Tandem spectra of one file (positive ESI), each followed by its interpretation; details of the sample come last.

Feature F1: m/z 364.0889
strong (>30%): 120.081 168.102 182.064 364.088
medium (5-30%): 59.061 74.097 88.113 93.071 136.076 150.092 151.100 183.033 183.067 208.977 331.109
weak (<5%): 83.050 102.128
C17H19ClN3O2S+; most likely C17H18ClN3O2S as [M+H]+. No structure assigned. Class: Benzimidazoles. Elutes at 2.0 min.
Peak assignments: 59.061: C2H7N2+; 74.097: C4H12N+; 83.050: C5H7O+; 88.113: C5H14N+; 93.071: C7H9+; 120.081: C8H10N+; 136.076: C8H10NO+; 150.092: C9H12NO+; 168.102: C9H14NO2+; 182.064: C9H12NOS+; 183.033: C8H8ClN2O+; 331.109: C17H18ClN3O2+•; 364.088: C17H19ClN3O2S+ precursor
Ranked candidates for C17H18ClN3O2S [M+H]+: COc1cc2nc(SCc3ncc(C)c(OC)c3C)[nH]c2cc1Cl (in silico) 0.12; other 0.88

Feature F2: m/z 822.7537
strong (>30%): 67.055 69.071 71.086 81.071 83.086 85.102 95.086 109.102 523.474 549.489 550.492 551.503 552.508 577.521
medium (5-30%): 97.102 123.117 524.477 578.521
Ion formula C51H100NO6+; adduct and structure open. Class: Glycerolipids. Elutes at 16.6 min.
Peak assignments: 67.055: C5H7+; 69.071: C5H9+; 71.086: C5H11+; 81.071: C6H9+; 83.086: C6H11+; 85.102: C6H13+; 95.086: C7H11+; 97.102: C7H13+; 109.102: C8H13+; 123.117: C9H15+; 523.474: C33H63O4+; 549.489: C35H65O4+; 551.503: C35H67O4+; 577.521: C37H69O4+; 578.521: C36H68NO4+

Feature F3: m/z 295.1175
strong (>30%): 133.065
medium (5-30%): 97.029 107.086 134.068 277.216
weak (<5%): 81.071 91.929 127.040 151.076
Ion formula C15H19O6+; adduct and structure open. Elutes at 2.2 min.
Peak assignments: 81.071: C6H9+; 97.029: C5H5O2+; 107.086: C8H11+; 127.040: C6H7O3+; 133.065: C9H9O+; 151.076: C9H11O2+

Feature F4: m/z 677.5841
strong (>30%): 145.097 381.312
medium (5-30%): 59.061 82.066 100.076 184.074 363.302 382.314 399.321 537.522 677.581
Ion formula C41H77N2O5+; adduct and structure open. Another ion of the same compound would help confirm this. Elutes at 13.4 min.
Peak assignments: 59.061: C2H7N2+; 82.066: C5H8N+; 100.076: C5H10NO+; 145.097: C6H13N2O2+; 363.302: C22H39N2O2+; 381.312: C22H41N2O3+; 677.581: C41H77N2O5+ precursor

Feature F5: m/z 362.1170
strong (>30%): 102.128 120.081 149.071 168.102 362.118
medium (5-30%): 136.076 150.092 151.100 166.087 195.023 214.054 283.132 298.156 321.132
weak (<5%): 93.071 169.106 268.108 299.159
Tentative: Omeprazole sulfone (C17H19N3O4S, [M+H]+), COc1ccc2[nH]c(S(=O)(=O)Cc3ncc(C)c(OC)c3C)nc2c1, or a close isomer. Elutes at 1.8 min.
Peak assignments: 93.071: C7H9+; 120.081: C8H10N+; 136.076: C8H10NO+; 149.071: C8H9N2O+; 150.092: C9H12NO+; 151.100: C9H13NO+•; 166.087: C9H12NO2+; 168.102: C9H14NO2+; 214.054: C9H12NO3S+; 298.156: C17H20N3O2+ loss of O2S; 362.118: C17H20N3O4S+ precursor

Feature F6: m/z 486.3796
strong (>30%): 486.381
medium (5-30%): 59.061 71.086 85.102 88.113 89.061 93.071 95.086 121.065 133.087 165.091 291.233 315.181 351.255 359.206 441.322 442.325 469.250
Ion formula C27H52NO6+; adduct and structure open. Elutes at 3.5 min.
Peak assignments: 71.086: C5H11+; 85.102: C6H13+; 93.071: C7H9+; 95.086: C7H11+; 121.065: C8H9O+; 165.091: C10H13O2+; 315.181: C16H27O6+; 441.322: C25H45O6+ loss of C2H7N; 486.381: C27H52NO6+ precursor

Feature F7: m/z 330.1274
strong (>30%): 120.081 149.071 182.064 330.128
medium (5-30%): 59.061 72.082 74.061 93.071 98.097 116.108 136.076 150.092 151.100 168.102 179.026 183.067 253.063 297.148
[M+H]+ of C17H19N3O2S. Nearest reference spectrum Ufiprazole, COc1ccc2nc(SCc3ncc(C)c(OC)c3C)[nH]c2c1; the fit is partial, so an isomer is as likely. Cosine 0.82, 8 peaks. Elutes at 1.9 min.
Peak assignments: 120.081: C8H10N+; 136.076: C8H10NO+; 149.071: C8H9N2O+; 150.092: C9H12NO+; 151.100: C9H13NO+•; 168.102: C9H14NO2+; 182.064: C9H12NOS+; 297.148: C17H19N3O2+•; 330.128: C17H20N3O2S+ precursor

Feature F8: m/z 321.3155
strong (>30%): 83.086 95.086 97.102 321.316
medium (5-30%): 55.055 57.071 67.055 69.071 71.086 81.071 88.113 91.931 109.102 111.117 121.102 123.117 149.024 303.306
Ion formula C22H41O+; adduct and structure open. Class: Fatty Acyls. Elutes at 8.2 min.
Peak assignments: 55.055: C4H7+; 57.071: C4H9+; 67.055: C5H7+; 69.071: C5H9+; 71.086: C5H11+; 81.071: C6H9+; 83.086: C6H11+; 95.086: C7H11+; 97.102: C7H13+; 109.102: C8H13+; 111.117: C8H15+; 121.102: C9H13+; 123.117: C9H15+; 303.306: C22H39+ loss of H2O; 321.316: C22H41O+ precursor

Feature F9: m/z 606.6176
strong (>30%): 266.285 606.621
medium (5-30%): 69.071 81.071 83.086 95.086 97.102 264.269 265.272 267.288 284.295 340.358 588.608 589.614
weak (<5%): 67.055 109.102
Ion formula C40H80NO2+; adduct and structure open. Class: Sphingolipids. Elutes at 14.6 min.
Peak assignments: 67.055: C5H7+; 69.071: C5H9+; 81.071: C6H9+; 83.086: C6H11+; 95.086: C7H11+; 97.102: C7H13+; 109.102: C8H13+; 264.269: C18H34N+; 266.285: C18H36N+; 284.295: C18H38NO+; 340.358: C22H46NO+; 588.608: C40H78NO+ loss of H2O; 606.621: C40H80NO2+ precursor

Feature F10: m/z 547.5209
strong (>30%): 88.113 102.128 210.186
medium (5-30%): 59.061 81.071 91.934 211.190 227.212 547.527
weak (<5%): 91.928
Formula only (level 4): ion C35H67N2O2+; adduct uncertain. Elutes at 9.6 min.
Peak assignments: 59.061: C2H7N2+; 81.071: C6H9+; 88.113: C5H14N+; 102.128: C6H16N+; 210.186: C13H24NO+; 227.212: C13H27N2O+; 547.527: C35H67N2O2+ precursor

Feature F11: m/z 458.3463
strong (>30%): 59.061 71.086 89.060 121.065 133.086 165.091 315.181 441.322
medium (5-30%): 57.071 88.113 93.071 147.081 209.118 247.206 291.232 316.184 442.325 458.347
Ion formula C25H48NO6+; adduct and structure open. Class: Benzene and substituted derivatives. Elutes at 3.3 min.
Peak assignments: 57.071: C4H9+; 71.086: C5H11+; 93.071: C7H9+; 121.065: C8H9O+; 147.081: C10H11O+; 165.091: C10H13O2+; 209.118: C12H17O3+; 247.206: C17H27O+; 315.181: C16H27O6+; 441.322: C25H45O6+ loss of NH3; 458.347: C25H48NO6+ precursor

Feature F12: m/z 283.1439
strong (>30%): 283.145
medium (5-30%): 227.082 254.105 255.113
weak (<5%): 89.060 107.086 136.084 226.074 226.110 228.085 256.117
C17H19N2O2+; most likely C17H18N2O2 as [M+H]+. No structure assigned. Elutes at 2.3 min.
Peak assignments: 107.086: C8H11+; 227.082: C13H11N2O2+ loss of C4H8; 254.105: C15H14N2O2+•; 255.113: C15H15N2O2+ loss of C2H4; 283.145: C17H19N2O2+ precursor
Ranked candidates for C17H20N2O3 [M+H-H2O]+: CCOc1cc(NC(=O)c2ccccc2)c(OCC)cc1N 0.13; other 0.87

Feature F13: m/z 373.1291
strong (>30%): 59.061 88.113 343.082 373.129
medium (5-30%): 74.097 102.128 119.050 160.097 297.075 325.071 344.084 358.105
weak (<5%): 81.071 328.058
C20H21O7+; most likely C20H20O7 as [M+H]+. No structure assigned. Elutes at 2.0 min.
Peak assignments: 81.071: C6H9+; 119.050: C8H7O+; 297.075: C17H13O5+ loss of C3H8O2; 325.071: C18H13O6+ loss of C2H8O; 343.082: C18H15O7+ loss of C2H6; 358.105: C19H18O7+•; 373.129: C20H21O7+ precursor
Ranked candidates for C20H20O7 [M+H]+: Tangeritin, COc1ccc(-c2cc(=O)c3c(OC)c(OC)c(OC)c(OC)c3o2)cc1 0.11; 5,6,7,8-tetramethoxy-2-(2-methoxyphenyl)chromen-4-one, COc1ccccc1-c1cc(=O)c2c(OC)c(OC)c(OC)c(OC)c2o1 0.10; other 0.79

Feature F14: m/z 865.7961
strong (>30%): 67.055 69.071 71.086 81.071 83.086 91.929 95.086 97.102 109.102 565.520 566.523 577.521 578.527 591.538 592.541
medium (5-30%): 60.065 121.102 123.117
Ion formula C53H105N2O6+; adduct and structure open. Another ion of the same compound would help confirm this. Elutes at 16.8 min.
Peak assignments: 67.055: C5H7+; 69.071: C5H9+; 71.086: C5H11+; 81.071: C6H9+; 83.086: C6H11+; 95.086: C7H11+; 97.102: C7H13+; 109.102: C8H13+; 121.102: C9H13+; 123.117: C9H15+; 565.520: C36H69O4+

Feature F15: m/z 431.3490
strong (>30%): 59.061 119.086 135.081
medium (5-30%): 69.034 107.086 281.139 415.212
Ion formula C23H47N2O5+; adduct and structure open. Another ion of the same compound would help confirm this. Elutes at 2.9 min.
Peak assignments: 59.061: C2H7N2+; 69.034: C4H5O+; 107.086: C8H11+; 119.086: C9H11+; 135.081: C9H11O+

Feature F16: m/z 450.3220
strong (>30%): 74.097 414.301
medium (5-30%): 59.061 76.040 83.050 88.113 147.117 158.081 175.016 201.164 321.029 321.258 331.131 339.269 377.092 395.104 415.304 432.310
Ion formula C26H44NO5+; adduct and structure open. Elutes at 2.1 min.
Peak assignments: 74.097: C4H12N+; 76.040: C2H6NO2+; 83.050: C5H7O+; 88.113: C5H14N+; 147.117: C11H15+; 158.081: C7H12NO3+; 201.164: C15H21+; 321.258: C24H33+; 339.269: C24H35O+; 414.301: C26H40NO3+ loss of 2 H2O; 432.310: C26H42NO4+ loss of H2O

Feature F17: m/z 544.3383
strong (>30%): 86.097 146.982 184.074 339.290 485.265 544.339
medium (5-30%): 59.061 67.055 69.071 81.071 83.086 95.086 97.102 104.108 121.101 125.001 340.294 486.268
Ion formula C26H52NNaO7P+; adduct and structure open. Elutes at 3.9 min.
Peak assignments: 67.055: C5H7+; 69.071: C5H9+; 81.071: C6H9+; 83.086: C6H11+; 86.097: C5H12N+; 95.086: C7H11+; 97.102: C7H13+; 104.108: C5H14NO+; 121.101: C9H13+; 146.982: C2H5NaO4P+; 485.265: C23H43NaO7P+ loss of C3H9N; 544.339: C26H52NNaO7P+ precursor

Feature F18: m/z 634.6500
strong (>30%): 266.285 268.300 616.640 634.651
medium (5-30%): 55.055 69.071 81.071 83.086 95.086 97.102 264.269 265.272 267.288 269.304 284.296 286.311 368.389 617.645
Ion formula C42H84NO2+; adduct and structure open. Elutes at 15.0 min.
Peak assignments: 55.055: C4H7+; 69.071: C5H9+; 81.071: C6H9+; 83.086: C6H11+; 95.086: C7H11+; 97.102: C7H13+; 264.269: C18H34N+; 266.285: C18H36N+; 268.300: C18H38N+; 284.296: C18H38NO+; 286.311: C18H40NO+; 368.389: C24H50NO+; 616.640: C42H82NO+ loss of H2O; 634.651: C42H84NO2+ precursor

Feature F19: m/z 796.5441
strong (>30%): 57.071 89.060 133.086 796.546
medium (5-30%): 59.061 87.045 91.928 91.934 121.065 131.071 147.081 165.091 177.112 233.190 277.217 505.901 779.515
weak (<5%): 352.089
C40H78NO14+; most likely C40H74O14 as [M+NH4]+. No structure assigned. Elutes at 2.6 min.
Peak assignments: 57.071: C4H9+; 87.045: C4H7O2+; 89.060: C4H9O2+; 121.065: C8H9O+; 131.071: C6H11O3+; 133.086: C6H13O3+; 147.081: C10H11O+; 165.091: C10H13O2+; 177.112: C8H17O4+; 233.190: C16H25O+; 277.217: C18H29O2+; 352.089: C12H18NO11+; 779.515: C40H75O14+ loss of NH3; 796.546: C40H78NO14+ precursor
Ranked candidates for C40H74O14 [M+NH4]+: Triton X-100.13, CC(C)(C)CC(C)(C)c1ccc(OCCOCCOCCOCCOCCOCCOCCOCCOCCOCCOCCOCCOCCO)cc1 0.48; CCCCCCCCc1ccc(OCCOCCOCCOCCOCCOCCOCCOCCOCCOCCOCCOCCOCCO)cc1 0.15; other 0.37

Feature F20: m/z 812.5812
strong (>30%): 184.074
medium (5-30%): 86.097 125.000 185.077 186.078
Best ion formula, uncertain: C45H83NO9P+. Elutes at 12.5 min.
Peak assignments: 86.097: C5H12N+; 125.000: C2H6O4P+

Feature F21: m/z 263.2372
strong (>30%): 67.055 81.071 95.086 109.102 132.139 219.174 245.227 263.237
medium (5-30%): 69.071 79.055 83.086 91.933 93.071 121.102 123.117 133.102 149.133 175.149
Ion formula C18H31O+; adduct and structure open. Class: Fatty Acyls. Elutes at 4.6 min.
Peak assignments: 67.055: C5H7+; 69.071: C5H9+; 79.055: C6H7+; 81.071: C6H9+; 83.086: C6H11+; 93.071: C7H9+; 95.086: C7H11+; 109.102: C8H13+; 121.102: C9H13+; 123.117: C9H15+; 133.102: C10H13+; 149.133: C11H17+; 175.149: C13H19+ loss of C5H12O; 219.174: C15H23O+ loss of C3H8; 245.227: C18H29+ loss of H2O; 263.237: C18H31O+ precursor

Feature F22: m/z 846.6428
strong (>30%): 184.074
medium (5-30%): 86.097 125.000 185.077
C50H89NO7P+; most likely C50H88NO7P as [M+H]+. No structure assigned. Class: Glycerophospholipids. Elutes at 12.9 min.
Peak assignments: 86.097: C5H12N+; 125.000: C2H6O4P+

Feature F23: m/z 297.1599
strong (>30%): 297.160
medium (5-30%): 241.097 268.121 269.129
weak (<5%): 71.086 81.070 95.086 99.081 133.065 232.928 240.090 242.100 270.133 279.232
C18H21N2O2+; most likely C18H20N2O2 as [M+H]+. No structure assigned. Elutes at 2.3 min.
Peak assignments: 71.086: C5H11+; 81.070: C6H9+; 95.086: C7H11+; 99.081: C6H11O+; 133.065: C9H9O+; 240.090: C14H12N2O2+•; 241.097: C14H13N2O2+ loss of C4H8; 268.121: C16H16N2O2+•; 269.129: C16H17N2O2+ loss of C2H4; 297.160: C18H21N2O2+ precursor
Ranked candidates for C18H20N2O2 [M+H]+: 2-(2,4-diethoxyphenyl)-6-methyl-1H-benzimidazole, CCOc1ccc(-c2nc3ccc(C)cc3[nH]2)c(OCC)c1 0.10; 2-(3,4-diethoxyphenyl)-7-methylimidazo[1,2-a]pyridine, CCOc1ccc(-c2cn3ccc(C)cc3n2)cc1OCC 0.06; 2-(3,4-diethoxyphenyl)-6-methyl-1H-benzimidazole, CCOc1ccc(-c2nc3ccc(C)cc3[nH]2)cc1OCC 0.06; 2-(3,4-diethoxyphenyl)-8-methylimidazo[1,2-a]pyridine, CCOc1ccc(-c2cn3cccc(C)c3n2)cc1OCC 0.04; other 0.74

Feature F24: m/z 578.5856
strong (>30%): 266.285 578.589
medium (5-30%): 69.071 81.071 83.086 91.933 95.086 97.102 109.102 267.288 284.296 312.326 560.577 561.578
Ion formula C38H76NO2+; adduct and structure open. Elutes at 14.1 min.
Peak assignments: 69.071: C5H9+; 81.071: C6H9+; 83.086: C6H11+; 95.086: C7H11+; 97.102: C7H13+; 109.102: C8H13+; 266.285: C18H36N+; 284.296: C18H38NO+; 312.326: C20H42NO+; 560.577: C38H74NO+ loss of H2O; 578.589: C38H76NO2+ precursor

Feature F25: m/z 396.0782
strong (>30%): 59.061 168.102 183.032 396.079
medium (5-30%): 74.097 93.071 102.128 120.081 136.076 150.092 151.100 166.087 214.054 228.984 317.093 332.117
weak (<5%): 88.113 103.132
C17H19ClN3O4S+; most likely C17H18ClN3O4S as [M+H]+. No structure assigned. Elutes at 1.8 min.
Peak assignments: 59.061: C2H7N2+; 74.097: C4H12N+; 88.113: C5H14N+; 93.071: C7H9+; 120.081: C8H10N+; 136.076: C8H10NO+; 150.092: C9H12NO+; 166.087: C9H12NO2+; 168.102: C9H14NO2+; 183.032: C8H8ClN2O+; 214.054: C9H12NO3S+; 332.117: C17H19ClN3O2+ loss of O2S; 396.079: C17H19ClN3O4S+ precursor

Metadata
Organism or sample type: Homo sapiens
Instrument: Q-Exactive
Preparation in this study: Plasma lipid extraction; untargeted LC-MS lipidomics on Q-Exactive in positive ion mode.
Clinical group: early-stage lung cancer
Method: positive mode LC-MS, Q-Exactive
Material: plasma
Study: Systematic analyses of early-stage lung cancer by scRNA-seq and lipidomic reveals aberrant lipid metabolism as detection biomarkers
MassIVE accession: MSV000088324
